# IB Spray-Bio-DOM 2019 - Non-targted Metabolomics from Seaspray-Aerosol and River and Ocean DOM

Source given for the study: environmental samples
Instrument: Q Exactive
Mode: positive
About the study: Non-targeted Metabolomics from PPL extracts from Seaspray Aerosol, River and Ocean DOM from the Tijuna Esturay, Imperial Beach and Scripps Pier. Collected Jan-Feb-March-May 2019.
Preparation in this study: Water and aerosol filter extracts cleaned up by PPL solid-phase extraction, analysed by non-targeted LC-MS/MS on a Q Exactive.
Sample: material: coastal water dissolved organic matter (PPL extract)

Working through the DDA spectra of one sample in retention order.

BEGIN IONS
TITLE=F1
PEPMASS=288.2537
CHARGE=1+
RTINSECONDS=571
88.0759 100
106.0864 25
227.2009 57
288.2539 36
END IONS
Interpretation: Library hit: Lauryl diethanolamide; C16H33NO3; [M+H]+; OCCN(CCO)C(=O)CCCCCCCCCCC. The spectrum does not place double bonds or branches. Class: Fatty Acyls.
Peak assignments: 88.0759 C4H10NO+ | 106.0864 C4H12NO2+ | 227.2009 C14H27O2+ (C2H7NO lost) | 288.2539 C16H34NO3+ precursor

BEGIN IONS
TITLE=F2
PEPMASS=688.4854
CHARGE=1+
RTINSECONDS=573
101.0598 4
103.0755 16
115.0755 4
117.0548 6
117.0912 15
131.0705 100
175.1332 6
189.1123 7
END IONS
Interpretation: Ion C33H70NO13+, likely [M+NH4]+ of C33H66O13; structure open. (p = 0.97).
Ranked candidates for C33H66O13 [M+NH4]+: CC(O)COC(C)COC(C)COC(C)COC(C)COC(C)COC(C)COC(C)COC(C)COC(C)COC(C)C(=O)O (in silico): 12% | CC(O)COC(C)COC(C)COC(C)COC(C)COC(C)COC(C)COC(C)COC(C)COC(C)COCCC(=O)O: 6% | something else: 82%
Peak assignments: 103.0755 C5H11O2+ | 115.0755 C6H11O2+ | 117.0548 C5H9O3+ | 117.0912 C6H13O2+ | 131.0705 C6H11O3+ | 175.1332 C9H19O3+ | 189.1123 C9H17O4+

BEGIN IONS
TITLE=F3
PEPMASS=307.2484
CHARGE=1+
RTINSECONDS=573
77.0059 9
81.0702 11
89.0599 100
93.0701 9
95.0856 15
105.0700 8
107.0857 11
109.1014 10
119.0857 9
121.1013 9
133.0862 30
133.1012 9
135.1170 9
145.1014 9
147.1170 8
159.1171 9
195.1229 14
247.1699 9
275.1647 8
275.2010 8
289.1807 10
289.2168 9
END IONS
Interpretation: Ion C16H35O5+, likely [M+H]+ of C16H34O5; structure open. Likely class: Organooxygen compounds. (p = 0.94).
Ranked candidates for C16H34O5 [M+H]+: CCCCCCCCOCCOCCOCCOCCO: 28% | something else: 72%
Peak assignments: 81.0702 C6H9+ | 89.0599 C4H9O2+ | 93.0701 C7H9+ | 95.0856 C7H11+ | 105.0700 C8H9+ | 107.0857 C8H11+ | 109.1014 C8H13+ | 119.0857 C9H11+ | 121.1013 C9H13+ | 135.1170 C10H15+ | 145.1014 C11H13+ | 147.1170 C11H15+ | 159.1171 C12H15+ | 195.1229 C8H19O5+

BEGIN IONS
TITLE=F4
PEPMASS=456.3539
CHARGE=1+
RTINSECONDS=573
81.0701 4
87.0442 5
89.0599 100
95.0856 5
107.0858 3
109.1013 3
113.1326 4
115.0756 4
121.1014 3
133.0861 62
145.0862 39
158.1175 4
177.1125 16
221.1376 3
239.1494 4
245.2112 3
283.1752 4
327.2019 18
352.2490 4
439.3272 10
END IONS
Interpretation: Ion C22H50NO8+, likely [M+NH4]+ of C22H46O8; structure open. Likely class: Organooxygen compounds. (p = 0.96).
Ranked candidates for C22H46O8 [M+NH4]+: CCCCCCCCOCCOCCOCCOCCOCCOCCOCCO: 50% | CCCCC(CC)COCCOCCOCCOCCOCCOCCOCCO: 7% | something else: 43%
Peak assignments: 87.0442 C4H7O2+ | 89.0599 C4H9O2+ | 95.0856 C7H11+ | 145.0862 C7H13O3+ | 177.1125 C8H17O4+ | 327.2019 C14H31O8+ | 439.3272 C22H47O8+ (NH3 lost)

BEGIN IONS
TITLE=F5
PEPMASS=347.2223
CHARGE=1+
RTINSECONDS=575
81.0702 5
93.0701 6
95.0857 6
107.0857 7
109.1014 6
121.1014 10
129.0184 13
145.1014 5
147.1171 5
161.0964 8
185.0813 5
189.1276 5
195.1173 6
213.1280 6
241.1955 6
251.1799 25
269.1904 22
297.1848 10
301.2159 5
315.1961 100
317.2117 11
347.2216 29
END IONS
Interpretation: Ion C21H31O4+, likely [M+H]+ of C21H30O4; structure open. (p = 0.95).
Peak assignments: 81.0702 C6H9+ | 93.0701 C7H9+ | 95.0857 C7H11+ | 107.0857 C8H11+ | 109.1014 C8H13+ | 121.1014 C9H13+ | 129.0184 C5H5O4+ | 145.1014 C11H13+ | 147.1171 C11H15+ | 161.0964 C11H13O+ | 185.0813 C9H13O4+ | 189.1276 C13H17O+ | 213.1280 C15H17O+ | 241.1955 C18H25+ | 251.1799 C19H23+ (C2H8O4 lost) | 269.1904 C19H25O+ (C2H6O3 lost) | 297.1848 C20H25O2+ (CH6O2 lost) | 301.2159 C20H29O2+ (CH2O2 lost) | 315.1961 C20H27O3+ (CH4O lost) | 317.2117 C20H29O3+ (CH2O lost) | 347.2216 C21H31O4+ precursor

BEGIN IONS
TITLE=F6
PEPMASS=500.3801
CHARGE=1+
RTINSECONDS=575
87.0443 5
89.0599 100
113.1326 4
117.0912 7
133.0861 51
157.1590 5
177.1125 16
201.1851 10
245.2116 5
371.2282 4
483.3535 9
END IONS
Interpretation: Ion C24H54NO9+, likely [M+NH4]+ of C24H50O9; structure open. Likely class: Organooxygen compounds. (p = 1.00).
Ranked candidates for C24H50O9 [M+NH4]+: CCCCCCCCOCCOCCOCCOCCOCCOCCOCCOCCO: 47% | CCCCC(CC)COCCOCCOCCOCCOCCOCCOCCOCCO: 5% | something else: 48%
Peak assignments: 87.0443 C4H7O2+ | 89.0599 C4H9O2+ | 117.0912 C6H13O2+ | 157.1590 C10H21O+ | 177.1125 C8H17O4+ | 201.1851 C12H25O2+ | 245.2116 C14H29O3+ | 371.2282 C16H35O9+ | 483.3535 C24H51O9+ (NH3 lost)

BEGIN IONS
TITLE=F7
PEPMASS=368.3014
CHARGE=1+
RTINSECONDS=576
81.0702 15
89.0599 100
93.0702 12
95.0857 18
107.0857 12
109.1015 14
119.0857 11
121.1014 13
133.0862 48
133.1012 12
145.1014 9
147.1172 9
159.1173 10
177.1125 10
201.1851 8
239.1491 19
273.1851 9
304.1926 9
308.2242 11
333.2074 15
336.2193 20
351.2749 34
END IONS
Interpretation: Ion C18H42NO6+, likely [M+NH4]+ of C18H38O6; structure open. Likely class: Organooxygen compounds. (p = 0.95).
Ranked candidates for C18H38O6 [M+NH4]+: 3,6,9,12,15-Pentaoxatricosan-1-ol, CCCCCCCCOCCOCCOCCOCCOCCO: 37% | CCC(C)CCCCOCCOCCOCCOCCOCCO: 3% | something else: 60%
Peak assignments: 81.0702 C6H9+ | 89.0599 C4H9O2+ | 93.0702 C7H9+ | 95.0857 C7H11+ | 107.0857 C8H11+ | 109.1015 C8H13+ | 119.0857 C9H11+ | 121.1014 C9H13+ | 145.1014 C11H13+ | 147.1172 C11H15+ | 159.1173 C12H15+ | 177.1125 C8H17O4+ | 201.1851 C12H25O2+ | 239.1491 C10H23O6+ | 351.2749 C18H39O6+ (NH3 lost)

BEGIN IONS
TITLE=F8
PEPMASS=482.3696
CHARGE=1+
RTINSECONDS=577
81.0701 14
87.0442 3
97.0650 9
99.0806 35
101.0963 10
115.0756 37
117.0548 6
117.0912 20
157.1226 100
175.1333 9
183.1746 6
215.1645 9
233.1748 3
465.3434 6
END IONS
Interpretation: Ion C24H52NO8+, likely [M+NH4]+ of C24H48O8; structure open. (p = 0.94).
Peak assignments: 81.0701 C6H9+ | 97.0650 C6H9O+ | 99.0806 C6H11O+ | 101.0963 C6H13O+ | 115.0756 C6H11O2+ | 117.0548 C5H9O3+ | 117.0912 C6H13O2+ | 157.1226 C9H17O2+ | 175.1333 C9H19O3+ | 183.1746 C12H23O+ | 215.1645 C12H23O3+ | 465.3434 C24H49O8+ (NH3 lost)

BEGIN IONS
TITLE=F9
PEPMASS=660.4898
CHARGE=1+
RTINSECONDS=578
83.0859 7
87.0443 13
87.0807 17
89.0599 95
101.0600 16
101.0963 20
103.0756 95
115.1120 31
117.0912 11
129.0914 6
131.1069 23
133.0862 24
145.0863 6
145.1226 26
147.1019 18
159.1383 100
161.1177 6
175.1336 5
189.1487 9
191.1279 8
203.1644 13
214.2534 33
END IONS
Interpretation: Composition C32H70NO12+; not identified further. Likely class: Organooxygen compounds. (p = 0.92).
Peak assignments: 83.0859 C6H11+ | 87.0443 C4H7O2+ | 87.0807 C5H11O+ | 89.0599 C4H9O2+ | 101.0600 C5H9O2+ | 101.0963 C6H13O+ | 103.0756 C5H11O2+ | 115.1120 C7H15O+ | 117.0912 C6H13O2+ | 129.0914 C7H13O2+ | 131.1069 C7H15O2+ | 145.0863 C7H13O3+ | 145.1226 C8H17O2+ | 147.1019 C7H15O3+ | 159.1383 C9H19O2+ | 161.1177 C8H17O3+ | 175.1336 C9H19O3+ | 189.1487 C10H21O3+ | 191.1279 C9H19O4+ | 203.1644 C11H23O3+ | 214.2534 C14H32N+

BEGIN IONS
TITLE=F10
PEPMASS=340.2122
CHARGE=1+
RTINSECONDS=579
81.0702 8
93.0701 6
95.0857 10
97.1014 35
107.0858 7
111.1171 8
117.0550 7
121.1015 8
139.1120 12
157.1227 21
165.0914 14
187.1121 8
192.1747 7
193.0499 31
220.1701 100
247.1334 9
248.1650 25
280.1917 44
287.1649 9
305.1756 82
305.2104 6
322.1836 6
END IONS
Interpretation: Composition C18H30NO5+; not identified further. (p = 0.92).
Peak assignments: 81.0702 C6H9+ | 93.0701 C7H9+ | 95.0857 C7H11+ | 97.1014 C7H13+ | 107.0858 C8H11+ | 111.1171 C8H15+ | 117.0550 C5H9O3+ | 121.1015 C9H13+ | 139.1120 C9H15O+ | 157.1227 C9H17O2+ | 165.0914 C10H13O2+ | 187.1121 C13H15O+ | 192.1747 C13H22N+ | 220.1701 C14H22NO+ | 247.1334 C15H19O3+ (C3H11NO2 lost) | 248.1650 C15H22NO2+ (C3H8O3 lost) | 280.1917 C16H26NO3+ (C2H4O2 lost) | 287.1649 C18H23O3+ (2 H2O + NH3 lost) | 305.1756 C18H25O4+ (H2O + NH3 lost)

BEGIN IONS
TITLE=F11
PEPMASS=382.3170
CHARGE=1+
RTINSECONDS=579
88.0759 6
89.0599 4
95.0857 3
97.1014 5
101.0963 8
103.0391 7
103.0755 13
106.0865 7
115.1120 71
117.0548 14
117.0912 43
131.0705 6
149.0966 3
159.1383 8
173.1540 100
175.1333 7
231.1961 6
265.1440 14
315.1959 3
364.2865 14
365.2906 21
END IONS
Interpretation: Ion C19H44NO6+, likely [M+NH4]+ of C19H40O6; structure open. Likely class: Organooxygen compounds. (p = 0.98).
Ranked candidates for C19H40O6 [M+NH4]+: 5,8,11,14-tetramethyl-4,7,10,13,16-pentaoxaicosan-2-ol, CCCCOCC(C)OCC(C)OCC(C)OCC(C)OCC(C)O: 7% | CC(C)COC(C)COC(C)COC(C)COC(C)COC(C)CO: 3% | CCCCOCCCOCCCOCCCOCCCOCCCO (in silico): 3% | something else: 87%
Peak assignments: 89.0599 C4H9O2+ | 97.1014 C7H13+ | 101.0963 C6H13O+ | 103.0391 C4H7O3+ | 103.0755 C5H11O2+ | 115.1120 C7H15O+ | 117.0548 C5H9O3+ | 117.0912 C6H13O2+ | 131.0705 C6H11O3+ | 159.1383 C9H19O2+ | 173.1540 C10H21O2+ | 175.1333 C9H19O3+ | 365.2906 C19H41O6+ (NH3 lost)

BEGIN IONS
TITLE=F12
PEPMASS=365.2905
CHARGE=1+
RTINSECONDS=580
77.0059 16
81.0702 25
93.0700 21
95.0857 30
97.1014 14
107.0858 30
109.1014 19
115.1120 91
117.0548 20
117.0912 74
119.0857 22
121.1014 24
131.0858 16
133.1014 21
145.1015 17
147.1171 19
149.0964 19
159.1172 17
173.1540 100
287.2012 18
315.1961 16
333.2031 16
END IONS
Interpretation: Ion C19H41O6+, likely [M+H]+ of C19H40O6; structure open. (p = 0.90).
Peak assignments: 81.0702 C6H9+ | 93.0700 C7H9+ | 95.0857 C7H11+ | 97.1014 C7H13+ | 107.0858 C8H11+ | 109.1014 C8H13+ | 115.1120 C7H15O+ | 117.0548 C5H9O3+ | 117.0912 C6H13O2+ | 119.0857 C9H11+ | 121.1014 C9H13+ | 131.0858 C10H11+ | 145.1015 C11H13+ | 147.1171 C11H15+ | 149.0964 C10H13O+ | 159.1172 C12H15+ | 173.1540 C10H21O2+
